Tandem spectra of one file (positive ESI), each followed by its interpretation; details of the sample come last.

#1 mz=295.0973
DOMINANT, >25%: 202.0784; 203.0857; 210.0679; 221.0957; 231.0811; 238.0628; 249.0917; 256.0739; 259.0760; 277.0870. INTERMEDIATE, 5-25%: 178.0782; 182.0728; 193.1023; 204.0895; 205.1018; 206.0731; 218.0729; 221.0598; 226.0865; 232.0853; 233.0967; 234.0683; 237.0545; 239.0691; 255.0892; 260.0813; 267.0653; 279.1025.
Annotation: The ion is C18H15O4+. RT 334 s.
Peak assignments: 178.0782: C14H10+• | 182.0728: C13H10O+• | 193.1023: C15H13+ | 202.0784: C16H10+• | 203.0857: C16H11+ (loss of C2H4O4) | 205.1018: C16H13+ (loss of C2H2O4) | 206.0731: C15H10O+• | 210.0679: C14H10O2+• | 218.0729: C16H10O+• | 221.0598: C15H9O2+ (loss of C3H6O2) | 231.0811: C17H11O+ (loss of CH2O2 + H2O) | 233.0967: C17H13O+ (loss of CH2O3) | 234.0683: C16H10O2+• | 237.0545: C15H9O3+ (loss of C3H6O) | 238.0628: C15H10O3+• | 249.0917: C17H13O2+ (loss of CH2O2) | 256.0739: C15H12O4+• | 259.0760: C18H11O2+ (loss of 2 H2O) | 267.0653: C16H11O4+ (loss of C2H4) | 277.0870: C18H13O3+ (loss of H2O)

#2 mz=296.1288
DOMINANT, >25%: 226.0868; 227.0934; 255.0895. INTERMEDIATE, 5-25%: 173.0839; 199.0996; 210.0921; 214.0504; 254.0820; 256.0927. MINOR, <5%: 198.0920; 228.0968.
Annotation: Ion C18H18NO3+, likely [M+H]+ of C18H17NO3; structure open. RT 340 s.
Peak assignments: 198.0920: C13H12NO+ (loss of C5H6O2) | 199.0996: C13H13NO+• | 210.0921: C14H12NO+ (loss of C4H6O2) | 214.0504: C12H8NO3+ (loss of C6H10) | 226.0868: C14H12NO2+ (loss of C4H6O) | 254.0820: C15H12NO3+ (loss of C3H6) | 255.0895: C15H13NO3+•

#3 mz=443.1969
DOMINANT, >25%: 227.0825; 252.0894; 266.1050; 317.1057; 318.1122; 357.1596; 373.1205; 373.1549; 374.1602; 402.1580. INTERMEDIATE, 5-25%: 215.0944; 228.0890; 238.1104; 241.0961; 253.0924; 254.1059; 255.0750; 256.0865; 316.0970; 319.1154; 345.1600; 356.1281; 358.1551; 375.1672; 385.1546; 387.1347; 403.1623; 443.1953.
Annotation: Not annotated. RT 341 s.

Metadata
Source given for the study: food metagenome
Instrument: maXis
Material: food and beverage
Method: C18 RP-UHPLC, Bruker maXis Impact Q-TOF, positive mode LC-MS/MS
Extract: ethanol
Data set: Global Foodomics dataset 3500
Tags: food
